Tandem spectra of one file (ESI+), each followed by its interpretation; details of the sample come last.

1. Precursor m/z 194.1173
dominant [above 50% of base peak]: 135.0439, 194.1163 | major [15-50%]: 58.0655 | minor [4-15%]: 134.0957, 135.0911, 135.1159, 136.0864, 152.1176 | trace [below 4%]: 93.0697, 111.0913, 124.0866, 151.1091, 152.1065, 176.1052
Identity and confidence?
Ion C11H16NO2+, likely [M+H]+ of C11H15NO2; structure open. (p = 0.95). RT = 708 s.
Peak formulas, by exact mass: 58.0655: C3H8N+; 93.0697: C7H9+; 134.0957: C9H12N+ (C2H4O2 lost); 135.0439: C8H7O2+ (C3H9N lost); 135.1159: C10H15+ (CHNO2 lost); 152.1065: C9H14NO+ (C2H2O lost); 194.1163: precursor

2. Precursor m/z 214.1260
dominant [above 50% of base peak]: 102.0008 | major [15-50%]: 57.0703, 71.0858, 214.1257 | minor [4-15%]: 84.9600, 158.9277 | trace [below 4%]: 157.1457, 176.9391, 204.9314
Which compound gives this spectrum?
Octhilinone, CCCCCCCCn1sccc1=O; C11H19NOS, [M+H]+. No standard was run. (p = 0.96). RT = 320 s.
Chance of each structure for C11H19NOS [M+H]+: Octhilinone, CCCCCCCCn1sccc1=O (0.96); none of these (0.04)
Peak formulas, by exact mass: 57.0703: C4H9+; 71.0858: C5H11+; 102.0008: C3H4NOS+; 214.1257: precursor

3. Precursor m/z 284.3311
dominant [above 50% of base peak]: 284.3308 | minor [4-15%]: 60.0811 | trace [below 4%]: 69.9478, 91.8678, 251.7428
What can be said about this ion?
Composition C19H42N+; not identified further. (p = 1.00). RT = 632 s.
Peak formulas, by exact mass: 60.0811: C3H10N+; 284.3308: precursor

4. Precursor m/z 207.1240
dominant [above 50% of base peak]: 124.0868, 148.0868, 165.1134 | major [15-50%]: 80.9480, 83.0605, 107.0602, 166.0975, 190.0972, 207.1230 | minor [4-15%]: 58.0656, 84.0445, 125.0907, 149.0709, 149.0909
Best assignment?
Composition C10H15N4O+; not identified further. (p = 0.99). RT = 709 s.
Peak formulas, by exact mass: 58.0656: C3H8N+; 83.0605: C4H7N2+; 84.0445: C4H6NO+; 107.0602: C6H7N2+; 124.0868: C6H10N3+ (C4H5NO lost); 148.0868: C8H10N3+ (C2H5NO lost); 149.0709: C8H9N2O+ (C2H6N2 lost); 165.1134: C8H13N4+ (C2H2O lost); 166.0975: C8H12N3O+ (C2H3N lost); 190.0972: C10H12N3O+ (NH3 lost); 207.1230: precursor

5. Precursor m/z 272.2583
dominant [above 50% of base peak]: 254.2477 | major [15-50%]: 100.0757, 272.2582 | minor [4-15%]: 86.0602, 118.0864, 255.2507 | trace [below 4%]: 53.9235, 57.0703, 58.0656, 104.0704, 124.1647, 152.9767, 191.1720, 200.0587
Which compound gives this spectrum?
Ion C16H34NO2+, likely [M+H]+ of C16H33NO2; structure open. (p = 0.81). RT = 313 s.
Chance of each structure for C16H33NO2 [M+H]+: CCCCCCCCCCCCN1CCOC(O)C1 (in silico) (0.11); none of these (0.89)
Peak formulas, by exact mass: 86.0602: C4H8NO+; 100.0757: C5H10NO+; 118.0864: C5H12NO2+; 254.2477: C16H32NO+ (H2O lost); 272.2582: precursor

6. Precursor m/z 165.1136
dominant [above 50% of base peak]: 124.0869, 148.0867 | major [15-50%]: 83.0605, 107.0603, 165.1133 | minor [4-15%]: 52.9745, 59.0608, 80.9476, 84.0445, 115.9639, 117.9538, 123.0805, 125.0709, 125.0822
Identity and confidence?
Composition C8H13N4+; not identified further. (p = 1.00). RT = 524 s.
Peak formulas, by exact mass: 59.0608: C2H7N2+; 83.0605: C4H7N2+ (C4H6N2 lost); 107.0603: C6H7N2+ (C2H6N2 lost); 124.0869: C6H10N3+ (C2H3N lost); 125.0822: C5H9N4+ (C3H4 lost); 148.0867: C8H10N3+ (NH3 lost); 165.1133: precursor

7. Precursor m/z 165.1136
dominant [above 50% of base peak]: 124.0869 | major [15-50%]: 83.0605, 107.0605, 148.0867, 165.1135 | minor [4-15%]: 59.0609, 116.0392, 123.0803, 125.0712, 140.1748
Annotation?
Composition C8H13N4+; not identified further. (p = 1.00). RT = 554 s.
Peak formulas, by exact mass: 59.0609: C2H7N2+; 83.0605: C4H7N2+ (C4H6N2 lost); 107.0605: C6H7N2+ (C2H6N2 lost); 124.0869: C6H10N3+ (C2H3N lost); 148.0867: C8H10N3+ (NH3 lost); 165.1135: precursor

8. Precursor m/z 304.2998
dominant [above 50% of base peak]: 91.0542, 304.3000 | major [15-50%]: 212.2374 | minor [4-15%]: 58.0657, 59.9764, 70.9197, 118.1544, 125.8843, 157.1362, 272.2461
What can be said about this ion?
Benzododecinium, CCCCCCCCCCCC[N+](C)(C)Cc1ccccc1 or a close isomer (C21H38N, [M]+). (p = 0.94). RT = 380 s.
Chance of each structure for C21H38N [M]+: Benzododecinium, CCCCCCCCCCCC[N+](C)(C)Cc1ccccc1 (0.94); none of these (0.06)
Peak formulas, by exact mass: 58.0657: C3H8N+; 91.0542: C7H7+; 212.2374: C14H30N+ (C7H8 lost); 304.3000: precursor

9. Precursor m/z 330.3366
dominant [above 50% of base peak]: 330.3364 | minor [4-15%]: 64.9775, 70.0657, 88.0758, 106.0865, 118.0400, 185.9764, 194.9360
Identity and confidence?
Composition C20H44NO2+; not identified further. (p = 0.98). RT = 387 s.
Chance of each structure: 2-[hexadecyl(2-hydroxyethyl)amino]ethanol, CCCCCCCCCCCCCCCCN(CCO)CCO as [M+H]+ (0.29); eicosanoate, CCCCCCCCCCCCCCCCCCCC(=O)O as [M+NH4]+ (0.07); none of these (0.64)
Peak formulas, by exact mass: 70.0657: C4H8N+; 88.0758: C4H10NO+; 106.0865: C4H12NO2+; 330.3364: precursor

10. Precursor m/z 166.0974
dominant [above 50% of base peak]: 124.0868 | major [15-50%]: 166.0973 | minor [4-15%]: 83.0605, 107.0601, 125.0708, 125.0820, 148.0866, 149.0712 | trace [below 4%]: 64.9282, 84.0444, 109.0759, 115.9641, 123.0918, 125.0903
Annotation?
Composition C8H12N3O+; not identified further. (p = 0.99). RT = 706 s.
Peak formulas, by exact mass: 83.0605: C4H7N2+ (C4H5NO lost); 107.0601: C6H7N2+ (C2H5NO lost); 124.0868: C6H10N3+ (C2H2O lost); 125.0708: C6H9N2O+ (C2H3N lost); 148.0866: C8H10N3+ (H2O lost); 149.0712: C8H9N2O+ (NH3 lost); 166.0973: precursor

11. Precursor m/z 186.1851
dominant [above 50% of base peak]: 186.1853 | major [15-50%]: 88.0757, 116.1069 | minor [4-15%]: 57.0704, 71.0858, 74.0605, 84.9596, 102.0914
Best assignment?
Ion C11H24NO+, likely [M+H]+ of C11H23NO; structure open. (p = 0.99). RT = 334 s.
Chance of each structure for C11H23NO [M+H]+: undecanamide, CCCCCCCCCCC(N)=O (0.30); none of these (0.70)
Peak formulas, by exact mass: 57.0704: C4H9+; 71.0858: C5H11+; 74.0605: C3H8NO+; 88.0757: C4H10NO+ (C7H14 lost); 102.0914: C5H12NO+ (C6H12 lost); 116.1069: C6H14NO+ (C5H10 lost); 186.1853: precursor

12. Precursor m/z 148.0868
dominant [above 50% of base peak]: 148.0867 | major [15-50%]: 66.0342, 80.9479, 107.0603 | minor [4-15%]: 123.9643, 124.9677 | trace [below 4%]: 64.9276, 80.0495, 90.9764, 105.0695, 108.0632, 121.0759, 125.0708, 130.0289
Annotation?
Composition C8H10N3+; not identified further. (p = 1.00). RT = 710 s.
Peak formulas, by exact mass: 66.0342: C4H4N+ (C4H6N2 lost); 80.0495: C5H6N+ (C3H4N2 lost); 107.0603: C6H7N2+ (C2H3N lost); 121.0759: C7H9N2+ (HCN lost); 148.0867: precursor

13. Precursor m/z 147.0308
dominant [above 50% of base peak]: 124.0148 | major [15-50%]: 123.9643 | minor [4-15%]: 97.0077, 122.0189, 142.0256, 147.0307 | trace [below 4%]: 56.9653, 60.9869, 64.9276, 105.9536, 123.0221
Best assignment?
No annotation. RT = 428 s

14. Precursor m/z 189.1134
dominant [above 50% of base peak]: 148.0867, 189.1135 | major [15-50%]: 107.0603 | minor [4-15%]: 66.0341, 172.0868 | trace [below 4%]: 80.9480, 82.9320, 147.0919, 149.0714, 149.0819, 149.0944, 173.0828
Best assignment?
Composition C10H13N4+; not identified further. (p = 0.99). RT = 710 s.
Peak formulas, by exact mass: 66.0341: C4H4N+; 107.0603: C6H7N2+ (C4H6N2 lost); 148.0867: C8H10N3+ (C2H3N lost); 149.0819: C7H9N4+ (C3H4 lost); 172.0868: C10H10N3+ (NH3 lost); 173.0828: C9H9N4+ (CH4 lost); 189.1135: precursor

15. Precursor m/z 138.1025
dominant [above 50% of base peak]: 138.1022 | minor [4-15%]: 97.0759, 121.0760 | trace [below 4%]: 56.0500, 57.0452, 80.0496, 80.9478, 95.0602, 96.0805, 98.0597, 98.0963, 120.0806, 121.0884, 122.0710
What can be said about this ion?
Composition C7H12N3+; not identified further. (p = 1.00). RT = 709 s.
Peak formulas, by exact mass: 56.0500: C3H6N+ (C4H6N2 lost); 57.0452: C2H5N2+ (C5H7N lost); 80.0496: C5H6N+ (C2H6N2 lost); 95.0602: C5H7N2+ (C2H5N lost); 96.0805: C6H10N+ (CH2N2 lost); 97.0759: C5H9N2+ (C2H3N lost); 98.0963: C6H12N+ (CN2 lost); 121.0760: C7H9N2+ (NH3 lost); 122.0710: C6H8N3+ (CH4 lost); 138.1022: precursor

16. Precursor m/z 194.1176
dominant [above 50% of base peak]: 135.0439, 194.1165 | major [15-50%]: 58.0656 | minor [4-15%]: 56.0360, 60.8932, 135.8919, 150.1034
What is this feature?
Ion C11H16NO2+, likely [M+H]+ of C11H15NO2; structure open. (p = 0.94). RT = 549 s.
Chance of each structure for C11H15NO2 [M+H]+: 1,3-Benzodioxolylbutanamine, CCC(N)Cc1ccc2c(c1)OCO2 (0.20); 3-[[ethyl(methyl)amino]methyl]benzoic acid, CCN(C)Cc1cccc(C(=O)O)c1 (0.04); CNC(C)Cc1cccc(C(=O)O)c1 (in silico) (0.03); none of these (0.73)
Peak formulas, by exact mass: 58.0656: C3H8N+; 135.0439: C8H7O2+ (C3H9N lost); 194.1165: precursor

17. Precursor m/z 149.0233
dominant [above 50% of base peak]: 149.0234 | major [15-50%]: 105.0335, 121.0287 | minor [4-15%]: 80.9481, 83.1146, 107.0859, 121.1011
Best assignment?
Composition C8H5O3+; not identified further. (p = 0.98). RT = 511 s.
Peak formulas, by exact mass: 105.0335: C7H5O+ (CO2 lost); 121.0287: C7H5O2+ (CO lost); 149.0234: precursor

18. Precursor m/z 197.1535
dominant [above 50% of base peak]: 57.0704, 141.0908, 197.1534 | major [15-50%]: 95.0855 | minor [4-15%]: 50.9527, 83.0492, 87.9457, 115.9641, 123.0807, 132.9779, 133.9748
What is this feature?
Ion C12H21O2+, likely [M+H]+ of C12H20O2; structure open. (p = 0.94). RT = 344 s.
Chance of each structure for C12H20O2 [M+H]+: 2-tert-butyl-5,5-dimethylcyclohexane-1,3-dione, CC1(C)CC(=O)C(C(C)(C)C)C(=O)C1 (0.44); 5,5-dimethyl-3-(2-methylpropoxy)cyclohex-2-en-1-one, CC(C)COC1=CC(=O)CC(C)(C)C1 (0.06); none of these (0.50)
Peak formulas, by exact mass: 57.0704: C4H9+; 83.0492: C5H7O+; 95.0855: C7H11+; 123.0807: C8H11O+ (C4H10O lost); 141.0908: C8H13O2+ (C4H8 lost); 197.1534: precursor

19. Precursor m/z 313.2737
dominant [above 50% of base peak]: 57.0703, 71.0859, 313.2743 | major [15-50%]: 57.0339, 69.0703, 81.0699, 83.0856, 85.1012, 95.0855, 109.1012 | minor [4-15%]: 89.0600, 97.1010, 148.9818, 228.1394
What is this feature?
Composition C19H37O3+; not identified further. (p = 1.00). RT = 465 s.
Peak formulas, by exact mass: 57.0339: C3H5O+; 57.0703: C4H9+; 69.0703: C5H9+; 71.0859: C5H11+; 81.0699: C6H9+; 83.0856: C6H11+; 85.1012: C6H13+; 95.0855: C7H11+; 97.1010: C7H13+; 109.1012: C8H13+; 313.2743: precursor

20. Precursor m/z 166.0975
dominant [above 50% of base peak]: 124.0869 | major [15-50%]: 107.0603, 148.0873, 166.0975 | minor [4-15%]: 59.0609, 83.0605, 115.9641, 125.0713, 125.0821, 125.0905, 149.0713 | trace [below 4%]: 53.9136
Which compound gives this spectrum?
Ion C8H12N3O+, likely [M+H]+ of C8H11N3O; structure open. (p = 0.92). RT = 539 s.
Peak formulas, by exact mass: 59.0609: C2H7N2+; 83.0605: C4H7N2+ (C4H5NO lost); 107.0603: C6H7N2+ (C2H5NO lost); 124.0869: C6H10N3+ (C2H2O lost); 125.0713: C6H9N2O+ (C2H3N lost); 148.0873: C8H10N3+ (H2O lost); 149.0713: C8H9N2O+ (NH3 lost); 166.0975: precursor

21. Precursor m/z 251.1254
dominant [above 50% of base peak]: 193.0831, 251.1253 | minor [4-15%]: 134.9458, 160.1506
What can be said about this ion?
Composition C12H20NaO4+; not identified further. (p = 0.94). RT = 657 s.
Peak formulas, by exact mass: 193.0831: C9H14NaO3+ (C3H6O lost); 251.1253: precursor

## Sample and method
MS platform: Q Exactive
Method: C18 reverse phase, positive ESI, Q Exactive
Run type: standard
Study: ONR Primary Bile acids
